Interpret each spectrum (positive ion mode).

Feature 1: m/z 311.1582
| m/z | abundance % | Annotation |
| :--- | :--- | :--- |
| 311.1584 | 100 | C15H23N2O5+ precursor |
| 140.0694 | 13 | C7H10NO2+ loss of C8H13NO3 |
| 269.1492 | 6 | C13H21N2O4+ loss of C2H2O |
| 130.0847 | 5 | C6H12NO2+ loss of C9H11NO3 |
| 84.0808 | 3 | C5H10N+ |
| 267.1670 | 3 | C14H23N2O3+ loss of CO2 |
| 224.1292 | 3 |  |
| 309.1436 | 3 |  |
| 116.0699 | 2 | C5H10NO2+ loss of C10H13NO3 |
| 125.0428 | 2 | C3H9O5+ loss of C12H14N2 |
| 269.1794 | 2 |  |
| 154.0862 | 2 | C8H12NO2+ loss of C7H11NO3 |
| 309.1887 | 2 |  |
| 126.0888 | 1 |  |
Assignment: Likely formula C15H22N2O5 ([M+H]+, ion C15H23N2O5+). Confidence 0.82. RT 1.9 min.

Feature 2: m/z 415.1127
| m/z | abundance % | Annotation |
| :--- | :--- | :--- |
| 162.0538 | 100 | C9H8NO2+ |
| 208.0590 | 81 | C10H10NO4+ |
| 190.0475 | 24 | C10H8NO3+ |
| 209.0630 | 9 |  |
| 163.0571 | 8 |  |
Assignment: Composition C20H19N2O8+; not identified further. Confidence 0.98. RT 2.2 min.

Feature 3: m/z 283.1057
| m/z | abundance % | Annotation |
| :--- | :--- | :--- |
| 188.0696 | 100 | C11H10NO2+ loss of C5H5NO |
| 146.0598 | 66 | C9H8NO+ loss of C7H7NO2 |
| 283.1081 | 46 | C16H15N2O3+ precursor |
| 118.0612 | 19 |  |
| 144.0785 | 18 |  |
| 267.1099 | 17 |  |
| 84.0810 | 10 |  |
| 223.0870 | 9 |  |
| 236.0862 | 9 |  |
| 268.1094 | 8 |  |
| 195.0880 | 8 |  |
| 264.1505 | 8 |  |
| 281.1086 | 8 |  |
| 224.0909 | 7 |  |
Assignment: Likely formula C16H14N2O3 ([M+H]+, ion C16H15N2O3+). Confidence 0.97. RT 2.4 min.

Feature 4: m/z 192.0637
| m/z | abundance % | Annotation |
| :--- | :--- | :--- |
| 146.0585 | 100 | C9H8NO+ loss of CH2O2 |
| 174.0530 | 31 | C10H8NO2+ loss of H2O |
| 192.0631 | 30 | C10H10NO3+ precursor |
| 128.0478 | 10 | C9H6N+ loss of CH2O2 + H2O |
| 147.0625 | 10 |  |
| 132.0440 | 6 | C8H6NO+ loss of C2H4O2 |
| 175.0554 | 4 |  |
Assignment: Composition C10H10NO3+; not identified further. Class: Indoles and derivatives. Confidence 1.00. RT 2.4 min.

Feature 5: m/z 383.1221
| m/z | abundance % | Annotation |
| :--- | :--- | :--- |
| 146.0586 | 100 | C9H8NO+ |
| 192.0635 | 94 | C10H10NO3+ loss of C10H9NO3 |
| 174.0540 | 40 | C10H8NO2+ |
| 147.0623 | 14 |  |
| 193.0678 | 13 |  |
| 128.0486 | 9 | C9H6N+ |
| 175.0561 | 3 |  |
Assignment: Composition C20H19N2O6+; not identified further. Class: Indoles and derivatives. Confidence 0.94. RT 2.5 min.

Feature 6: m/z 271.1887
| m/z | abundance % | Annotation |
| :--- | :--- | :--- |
| 235.1673 | 100 | C15H23O2+ loss of 2 H2O |
| 223.1673 | 74 | C14H23O2+ loss of CH4O2 |
| 253.1778 | 27 | C15H25O3+ loss of H2O |
| 217.1559 | 16 | C15H21O+ loss of 3 H2O |
| 133.1007 | 15 | C10H13+ loss of C5H14O4 |
| 236.1742 | 14 | C15H24O2+• |
| 163.1466 | 11 | C12H19+ loss of C3H8O4 |
| 241.1769 | 11 | C14H25O3+ loss of CH2O |
| 173.1281 | 11 |  |
| 107.0854 | 10 | C8H11+ loss of C7H16O4 |
| 119.0845 | 10 | C9H11+ loss of C6H16O4 |
| 135.1152 | 10 | C10H15+ loss of C5H12O4 |
| 224.1669 | 8 |  |
| 175.1481 | 8 | C13H19+ loss of C2H8O4 |
Assignment: Likely formula C15H26O4 ([M+H]+, ion C15H27O4+). Confidence 0.82. RT 2.6 min.

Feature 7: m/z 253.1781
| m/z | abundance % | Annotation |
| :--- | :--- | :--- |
| 235.1673 | 100 | C15H23O2+ loss of H2O |
| 253.1776 | 59 | C15H25O3+ precursor |
| 223.1655 | 32 |  |
| 217.1558 | 27 | C15H21O+ loss of 2 H2O |
| 175.1439 | 22 |  |
| 191.1427 | 18 | C13H19O+ loss of C2H6O2 |
| 133.1023 | 17 |  |
| 236.1722 | 16 |  |
| 95.0849 | 15 | C7H11+ loss of C8H14O3 |
| 177.0209 | 13 |  |
| 236.0342 | 12 |  |
| 119.0853 | 12 | C9H11+ loss of C6H14O3 |
| 109.1005 | 11 | C8H13+ loss of C7H12O3 |
| 135.1146 | 10 |  |
Assignment: Composition C15H25O3+; not identified further. Confidence 1.00. RT 2.6 min.

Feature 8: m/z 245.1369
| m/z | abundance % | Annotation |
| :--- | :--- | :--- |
| 227.1259 | 100 | C12H19O4+ loss of H2O |
| 121.1002 | 63 | C9H13+ loss of C3H8O5 |
| 209.1153 | 48 | C12H17O3+ loss of 2 H2O |
| 191.1061 | 36 | C12H15O2+ loss of 3 H2O |
| 163.1103 | 21 | C11H15O+ loss of CH6O4 |
| 181.1210 | 21 | C11H17O2+ loss of CH2O2 + H2O |
| 228.1280 | 11 |  |
| 122.1049 | 7 |  |
| 135.1163 | 6 | C10H15+ loss of C2H6O5 |
| 149.0946 | 6 | C10H13O+ loss of C2H8O4 |
| 145.1004 | 5 | C11H13+ loss of CH8O5 |
| 192.1090 | 5 |  |
| 245.1376 | 4 | C12H21O5+ precursor |
| 210.1187 | 4 |  |
Assignment: Likely formula C12H20O5 ([M+H]+, ion C12H21O5+). Confidence 0.97. RT 2.6 min.

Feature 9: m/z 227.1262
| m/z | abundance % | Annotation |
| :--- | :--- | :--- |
| 121.0999 | 100 | C9H13+ loss of C3H6O4 |
| 227.1262 | 94 | C12H19O4+ precursor |
| 163.1100 | 46 | C11H15O+ loss of CH2O2 + H2O |
| 209.1152 | 39 | C12H17O3+ loss of H2O |
| 191.1045 | 34 | C12H15O2+ loss of 2 H2O |
| 181.1205 | 21 | C11H17O2+ loss of CH2O2 |
| 135.1153 | 12 | C10H15+ loss of C2H4O4 |
| 119.0848 | 12 | C9H11+ loss of C3H8O4 |
| 122.1048 | 10 |  |
| 145.0983 | 9 |  |
| 131.0836 | 8 | C10H11+ loss of C2H8O4 |
| 167.1042 | 6 |  |
| 149.0903 | 5 |  |
| 164.1166 | 4 |  |
Assignment: Composition C12H19O4+; not identified further. Confidence 1.00. Possibly an in-source product of scan 8. RT 2.6 min.

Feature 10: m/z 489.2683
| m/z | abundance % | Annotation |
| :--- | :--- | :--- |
| 227.1262 | 100 | C12H19O4+ |
| 245.1376 | 91 | C12H21O5+ |
| 121.1007 | 37 | C9H13+ |
| 209.1149 | 29 | C12H17O3+ |
| 191.1042 | 29 | C12H15O2+ |
| 163.1111 | 21 | C11H15O+ |
| 181.1191 | 13 |  |
| 228.1295 | 9 |  |
| 265.0864 | 8 |  |
| 246.1435 | 8 |  |
| 192.1104 | 5 |  |
| 135.1165 | 5 | C10H15+ |
| 487.2153 | 4 |  |
| 149.0950 | 4 |  |
Assignment: Composition C24H41O10+; not identified further. Confidence 1.00. RT 2.6 min.

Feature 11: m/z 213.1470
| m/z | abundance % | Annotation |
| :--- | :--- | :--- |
| 135.1151 | 100 | C10H15+ loss of C2H6O3 |
| 195.1362 | 66 | C12H19O2+ loss of H2O |
| 213.1467 | 40 | C12H21O3+ precursor |
| 177.1259 | 12 | C12H17O+ loss of 2 H2O |
| 196.1401 | 11 |  |
| 133.1013 | 8 | C10H13+ loss of C2H8O3 |
| 136.1169 | 7 |  |
| 149.1318 | 6 | C11H17+ loss of CH2O2 + H2O |
| 125.0567 | 3 |  |
| 189.0675 | 3 |  |
Assignment: Likely formula C12H20O3 ([M+H]+, ion C12H21O3+). Confidence 0.97. RT 2.7 min.
Chance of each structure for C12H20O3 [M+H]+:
- 26% cucurbic acid, CCC=CCC1C(O)CCC1CC(=O)O
- 74% other

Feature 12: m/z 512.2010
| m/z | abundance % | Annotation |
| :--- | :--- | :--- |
| 468.2096 | 100 | C23H27FN7O3+ loss of CO2 |
| 327.1316 | 66 |  |
| 512.2039 | 55 | C24H27FN7O5+ precursor |
| 494.1929 | 48 | C24H25FN7O4+ loss of H2O |
| 510.2529 | 37 |  |
| 353.1109 | 35 |  |
| 299.1359 | 34 |  |
| 267.1112 | 31 |  |
| 509.2680 | 29 |  |
| 116.0681 | 24 |  |
| 287.1327 | 24 | C11H19N4O5+ |
| 253.1079 | 22 |  |
| 239.1129 | 21 |  |
| 469.2091 | 20 |  |
Assignment: Best formula C24H26FN7O5 as [M+H]+; not identified further. RT 2.8 min.

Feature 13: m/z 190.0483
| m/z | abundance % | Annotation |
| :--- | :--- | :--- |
| 190.0486 | 100 | C10H8NO3+ precursor |
| 162.0542 | 31 | C9H8NO2+ loss of CO |
| 144.0427 | 23 | C9H6NO+ loss of CH2O2 |
| 172.0382 | 18 | C10H6NO2+ loss of H2O |
| 145.0449 | 6 |  |
| 163.0601 | 5 |  |
| 161.1022 | 4 |  |
| 116.0457 | 4 |  |
| 162.0191 | 3 |  |
| 181.1344 | 3 |  |
| 117.0321 | 3 | C8H5O+ loss of C2H3NO2 |
| 130.0681 | 3 |  |
| 135.0919 | 3 |  |
| 166.0716 | 3 |  |
Assignment: Likely formula C10H7NO3 ([M+H]+, ion C10H8NO3+). Confidence 0.97. RT 3.1 min.
Chance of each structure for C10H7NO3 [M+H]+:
- 20% Kynurenic acid, O=C(O)c1cc(=O)c2ccccc2[nH]1
- 80% other

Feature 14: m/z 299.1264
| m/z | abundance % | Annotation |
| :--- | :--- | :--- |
| 281.1148 | 100 | C18H17O3+ loss of H2O |
| 133.0621 | 24 |  |
| 179.0695 | 21 | C10H11O3+ loss of C8H8O |
| 282.1212 | 18 |  |
| 161.0581 | 17 | C10H9O2+ loss of C8H10O2 |
| 263.1035 | 13 | C18H15O2+ loss of 2 H2O |
| 107.0483 | 11 | C7H7O+ loss of C11H12O3 |
| 187.0744 | 10 | C12H11O2+ loss of C6H8O2 |
| 239.1040 | 10 | C16H15O2+ loss of C2H4O2 |
| 299.1268 | 8 | C18H19O4+ precursor |
| 297.1675 | 6 |  |
| 145.0635 | 5 | C10H9O+ loss of C8H10O3 |
| 188.0782 | 5 |  |
| 167.0820 | 5 |  |
Assignment: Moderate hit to Enterolactone, O=C1OCC(Cc2cccc(O)c2)C1Cc1cccc(O)c1; C18H18O4 as [M+H]+. The formula is firmer than the structure. RT 3.2 min.

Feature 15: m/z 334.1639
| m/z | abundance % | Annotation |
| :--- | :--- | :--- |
| 281.1135 | 100 | C18H17O3+ loss of 2 H2O + NH3 |
| 332.2216 | 19 |  |
| 133.0634 | 19 | C9H9O+ |
| 282.1183 | 18 |  |
| 315.1974 | 17 |  |
| 334.1644 | 16 | C18H24NO5+ precursor |
| 239.1034 | 15 | C16H15O2+ loss of C2H9NO3 |
| 205.0841 | 13 | C12H13O3+ loss of C6H11NO2 |
| 299.1271 | 12 | C18H19O4+ loss of H2O + NH3 |
| 269.1896 | 12 |  |
| 317.1373 | 11 | C18H21O5+ loss of NH3 |
| 161.0576 | 9 | C10H9O2+ loss of C8H15NO3 |
| 263.1073 | 9 |  |
| 316.1613 | 9 |  |
Assignment: Composition C18H24NO5+; not identified further. Confidence 0.92. RT 3.2 min.

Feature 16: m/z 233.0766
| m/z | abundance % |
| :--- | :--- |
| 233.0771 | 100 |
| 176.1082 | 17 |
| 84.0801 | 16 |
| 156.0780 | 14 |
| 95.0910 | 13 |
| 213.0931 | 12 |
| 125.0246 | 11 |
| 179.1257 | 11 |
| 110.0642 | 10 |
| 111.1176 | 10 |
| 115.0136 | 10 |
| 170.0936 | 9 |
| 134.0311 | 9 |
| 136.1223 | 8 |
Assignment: No confident match or formula. RT 3.5 min.

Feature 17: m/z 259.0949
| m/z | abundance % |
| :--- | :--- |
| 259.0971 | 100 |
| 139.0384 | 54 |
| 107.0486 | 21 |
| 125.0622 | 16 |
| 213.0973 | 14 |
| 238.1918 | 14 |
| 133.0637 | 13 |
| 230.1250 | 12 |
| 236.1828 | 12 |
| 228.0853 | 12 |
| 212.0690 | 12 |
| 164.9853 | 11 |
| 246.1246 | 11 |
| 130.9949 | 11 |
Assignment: No annotation. RT 3.6 min.

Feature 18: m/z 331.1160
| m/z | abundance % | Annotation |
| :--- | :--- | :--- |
| 295.0956 | 100 | C18H15O4+ loss of 2 H2O |
| 313.1040 | 48 | C18H17O5+ loss of H2O |
| 277.0851 | 42 | C18H13O3+ loss of 3 H2O |
| 296.0993 | 18 |  |
| 231.0804 | 17 | C17H11O+ loss of CH8O5 |
| 311.1030 | 16 |  |
| 259.0731 | 16 | C18H11O2+ loss of H8O4 |
| 249.0898 | 15 | C17H13O2+ loss of CH6O4 |
| 314.1084 | 15 |  |
| 107.0487 | 14 | C7H7O+ |
| 278.0875 | 10 |  |
| 221.0951 | 9 | C16H13O+ loss of C2H6O5 |
| 293.0894 | 9 |  |
| 250.0966 | 8 |  |
Assignment: Likely formula C18H18O6 ([M+H]+, ion C18H19O6+). Confidence 0.81. RT 3.7 min.

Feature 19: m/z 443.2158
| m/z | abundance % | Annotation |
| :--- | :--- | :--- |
| 177.0531 | 100 | C10H9O3+ |
| 443.2176 | 64 | C24H31N2O6+ precursor |
| 145.0263 | 39 | C9H5O2+ |
| 267.1679 | 36 | C14H23N2O3+ loss of C10H8O3 |
| 178.0579 | 19 |  |
| 441.2295 | 10 |  |
| 250.1440 | 9 |  |
| 149.0600 | 8 |  |
| 233.1276 | 7 | C13H17N2O2+ |
| 315.1440 | 7 |  |
| 237.0689 | 7 |  |
| 440.7603 | 6 |  |
| 155.1074 | 6 |  |
| 137.0582 | 6 | C8H9O2+ |
Assignment: Composition C24H31N2O6+; not identified further. Confidence 0.90. RT 3.7 min.

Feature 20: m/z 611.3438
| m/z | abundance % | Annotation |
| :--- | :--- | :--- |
| 611.3418 | 100 | C33H47N4O7+ precursor |
| 468.2459 | 83 | C26H34N3O5+ loss of C7H13NO2 |
| 593.3281 | 48 | C33H45N4O6+ loss of H2O |
| 344.1700 | 41 | C16H26NO7+ |
| 469.2536 | 37 | C28H37O6+ loss of C5H10N4O |
| 609.3181 | 25 |  |
| 343.1656 | 24 | C24H23O2+ |
| 594.3299 | 20 |  |
| 345.1727 | 18 |  |
| 466.2339 | 18 |  |
| 301.1524 | 14 | C17H21N2O3+ |
| 608.3173 | 13 |  |
| 470.2540 | 12 |  |
| 211.1217 | 10 | C14H15N2+ |
Assignment: Likely formula C33H46N4O7 ([M+H]+, ion C33H47N4O7+). Class: Tetrapyrroles and derivatives. Confidence 0.92. RT 3.9 min.
Chance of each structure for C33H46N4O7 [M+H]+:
- 6% CCC1C(C=C2NC(Cc3[nH]c(CC4NC(=O)C(C(C)O)=C4C)c(C)c3CCC(=O)O)=C(CCC(=O)O)C2C)NC(=O)C1C
- 6% CC=C1C(O)NC(Cc2[nH]c(C=c3[nH]c(=C(O)C4NC(=O)C(C)C4CC)c(C)c3CCC(=O)O)c(CCC(=O)O)c2C)C1C
- 88% other

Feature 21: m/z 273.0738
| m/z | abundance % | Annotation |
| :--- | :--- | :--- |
| 273.0727 | 100 | C15H13O5+ precursor |
| 123.0427 | 47 | C7H7O2+ loss of C8H6O3 |
| 255.0659 | 18 |  |
| 179.0331 | 18 | C9H7O4+ loss of C6H6O |
| 227.0674 | 10 | C14H11O3+ loss of CH2O2 |
| 107.0472 | 10 | C7H7O+ loss of C8H6O4 |
| 149.0574 | 9 |  |
| 151.0368 | 7 | C8H7O3+ loss of C7H6O2 |
| 225.0549 | 6 |  |
| 244.1133 | 5 |  |
| 108.0954 | 5 |  |
| 121.0665 | 4 |  |
| 271.1132 | 4 |  |
| 153.0146 | 4 |  |
Assignment: Composition C15H13O5+; not identified further. Confidence 0.98. RT 4.1 min.

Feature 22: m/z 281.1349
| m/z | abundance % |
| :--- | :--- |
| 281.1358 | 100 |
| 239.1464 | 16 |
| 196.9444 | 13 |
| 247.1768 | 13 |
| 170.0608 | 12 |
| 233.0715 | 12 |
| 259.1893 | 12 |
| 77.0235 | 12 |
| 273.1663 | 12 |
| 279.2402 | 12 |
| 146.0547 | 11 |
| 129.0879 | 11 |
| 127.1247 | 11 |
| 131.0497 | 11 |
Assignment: No annotation. RT 4.2 min.

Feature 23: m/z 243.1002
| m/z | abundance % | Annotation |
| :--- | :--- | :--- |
| 133.0638 | 100 | C9H9O+ loss of C6H6O2 |
| 243.0987 | 94 | C15H15O3+ precursor |
| 123.0436 | 54 | C7H7O2+ loss of C8H8O |
| 107.0485 | 43 | C7H7O+ loss of C8H8O2 |
| 134.0695 | 11 |  |
| 105.0695 | 10 | C8H9+ loss of C7H6O3 |
| 124.0457 | 6 |  |
| 131.0540 | 6 |  |
| 206.0382 | 4 |  |
| 226.0868 | 4 |  |
| 96.0796 | 4 |  |
| 149.0585 | 4 | C9H9O2+ loss of C6H6O |
| 150.0601 | 3 |  |
| 197.1266 | 3 |  |
Assignment: Level 3: C15H14O3 | [M+H]+ | Equol or isomer | Oc1ccc(C2COc3cc(O)ccc3C2)cc1. (Phenylpropanoids and polyketides / Isoflavonoids). RT 4.4 min.

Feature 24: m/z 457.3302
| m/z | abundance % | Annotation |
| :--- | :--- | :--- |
| 457.3293 | 100 | C29H45O4+ precursor |
| 439.3176 | 77 | C29H43O3+ loss of H2O |
| 177.1634 | 31 | C13H21+ |
| 205.1562 | 27 | C14H21O+ |
| 187.1449 | 26 |  |
| 440.3272 | 26 | C29H44O3+• |
| 189.1628 | 24 | C14H21+ |
| 173.1297 | 24 |  |
| 145.0981 | 22 |  |
| 133.1028 | 21 |  |
| 203.1827 | 19 |  |
| 159.1152 | 17 | C12H15+ |
| 121.0995 | 16 | C9H13+ |
| 421.3065 | 16 | C29H41O2+ loss of 2 H2O |
Assignment: Composition C29H45O4+; not identified further. Confidence 0.93. RT 5.2 min.
Chance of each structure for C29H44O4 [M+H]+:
- 20% 30-Norhederagenin, C=C1CCC2(C(=O)O)CCC3(C)C(=CCC4C5(C)CCC(O)C(C)(CO)C5CCC43C)C2C1
- 3% C=C1CCC2(C(=O)O)CCC3(C)C(=CCC4C5(C)CC(O)C(O)C(C)(C)C5CCC43C)C2C1
- 77% other

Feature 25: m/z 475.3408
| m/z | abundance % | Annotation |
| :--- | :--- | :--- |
| 177.1627 | 100 | C13H21+ |
| 457.3306 | 66 | C29H45O4+ loss of H2O |
| 439.3160 | 37 | C29H43O3+ loss of 2 H2O |
| 473.3222 | 25 |  |
| 173.1309 | 17 | C13H17+ |
| 475.3410 | 16 | C29H47O5+ precursor |
| 178.1648 | 15 |  |
| 121.0999 | 14 | C9H13+ |
| 189.1624 | 14 | C14H21+ |
| 458.3318 | 14 |  |
| 440.3248 | 13 | C29H44O3+• |
| 431.2695 | 13 |  |
| 119.0851 | 11 | C9H11+ |
| 175.1460 | 11 | C13H19+ |
Assignment: Composition C29H47O5+; not identified further. Confidence 1.00. RT 5.3 min.

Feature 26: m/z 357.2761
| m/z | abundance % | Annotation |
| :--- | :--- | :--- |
| 357.2767 | 100 | C24H37O2+ precursor |
| 135.1158 | 16 | C10H15+ |
| 221.1514 | 16 | C14H21O2+ loss of C10H16 |
| 147.1159 | 15 | C11H15+ |
| 175.1491 | 15 |  |
| 201.1623 | 14 | C15H21+ loss of C9H16O2 |
| 257.2231 | 12 | C19H29+ loss of C5H8O2 |
| 355.2410 | 11 |  |
| 149.1293 | 11 |  |
| 161.1294 | 9 |  |
| 121.0997 | 9 | C9H13+ |
| 247.1681 | 9 | C16H23O2+ loss of C8H14 |
| 275.2021 | 9 |  |
| 133.1003 | 8 | C10H13+ |
Assignment: Composition C24H37O2+; not identified further. Confidence 0.90. RT 5.8 min.

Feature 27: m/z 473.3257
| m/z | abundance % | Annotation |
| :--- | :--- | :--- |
| 455.3146 | 100 | C29H43O4+ loss of H2O |
| 177.1617 | 52 | C13H21+ |
| 473.3248 | 43 | C29H45O5+ precursor |
| 456.3199 | 33 |  |
| 471.3479 | 20 |  |
| 453.3358 | 16 |  |
| 121.0991 | 15 |  |
| 427.3153 | 11 | C28H43O3+ loss of CH2O2 |
| 135.1176 | 11 |  |
| 187.1446 | 11 |  |
| 203.1792 | 10 | C15H23+ |
| 95.0856 | 10 | C7H11+ |
| 183.1143 | 10 | C14H15+ |
| 119.0862 | 9 |  |
Assignment: Composition C29H45O5+; not identified further. Confidence 0.99. RT 6.1 min.

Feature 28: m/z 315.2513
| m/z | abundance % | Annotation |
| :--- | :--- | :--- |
| 279.2303 | 100 | C18H31O2+ loss of 2 H2O |
| 95.0855 | 27 | C7H11+ |
| 297.2412 | 26 | C18H33O3+ loss of H2O |
| 261.2197 | 24 | C18H29O+ loss of 3 H2O |
| 81.0696 | 19 | C6H9+ |
| 280.2341 | 19 |  |
| 109.1007 | 18 | C8H13+ |
| 123.1162 | 17 | C9H15+ loss of C9H20O4 |
| 173.1172 | 13 |  |
| 298.2434 | 8 |  |
| 121.1000 | 8 | C9H13+ loss of C9H22O4 |
| 243.2080 | 7 | C18H27+ loss of H8O4 |
| 155.1057 | 7 |  |
| 137.1322 | 7 | C10H17+ loss of C8H18O4 |
Assignment: Level 3: related to FA 18:2;O, with +H2O (+18.0106 Da). That gives C18H35O4+. The formula is firmer than the structure. RT 6.1 min.

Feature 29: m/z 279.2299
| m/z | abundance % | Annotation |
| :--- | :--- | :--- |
| 279.2302 | 100 | C18H31O2+ precursor |
| 81.0697 | 17 | C6H9+ loss of C12H22O2 |
| 95.0856 | 15 | C7H11+ loss of C11H20O2 |
| 261.2189 | 14 | C18H29O+ loss of H2O |
| 123.1178 | 10 |  |
| 121.1020 | 10 |  |
| 109.1003 | 9 | C8H13+ loss of C10H18O2 |
| 97.1003 | 7 | C7H13+ loss of C11H18O2 |
| 165.1239 | 5 |  |
| 243.2089 | 5 | C18H27+ loss of 2 H2O |
| 145.1006 | 5 | C11H13+ loss of C7H18O2 |
| 137.1337 | 5 |  |
| 151.1467 | 4 | C11H19+ loss of C7H12O2 |
| 133.1018 | 4 |  |
Assignment: Composition C18H31O2+; not identified further. Class: Fatty Acyls. Confidence 1.00. Co-elutes with scan 28, which gives this ion as a fragment: possibly formed in the source. RT 6.1 min.

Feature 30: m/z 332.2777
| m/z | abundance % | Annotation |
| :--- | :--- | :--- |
| 279.2297 | 100 | C18H31O2+ loss of 2 H2O + NH3 |
| 297.2409 | 61 | C18H33O3+ loss of H2O + NH3 |
| 280.2332 | 27 |  |
| 261.2214 | 26 | C18H29O+ loss of H9NO3 |
| 95.0846 | 20 | C7H11+ |
| 109.1003 | 20 | C8H13+ |
| 123.1161 | 19 | C9H15+ |
| 81.0700 | 18 | C6H9+ |
| 173.1154 | 16 | C9H17O3+ loss of C9H21NO |
| 137.1316 | 15 | C10H17+ loss of C8H21NO4 |
| 298.2437 | 15 |  |
| 155.1048 | 11 | C9H15O2+ loss of C9H23NO2 |
| 243.2090 | 9 | C18H27+ loss of H11NO4 |
| 135.1137 | 9 |  |
Assignment: Likely formula C18H34O4 ([M+NH4]+, ion C18H38NO4+). Confidence 0.97. RT 6.2 min.

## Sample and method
Organism: Mus musculus
MS platform: maXis
Genotype: wild type
Material: feces
Extract: ethanol-water (9:1)
Treatment: normal chow diet
Antibiotics: none
Method: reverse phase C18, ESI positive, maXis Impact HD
Strain: C57Bl/6
Time: 6 months
Dataset: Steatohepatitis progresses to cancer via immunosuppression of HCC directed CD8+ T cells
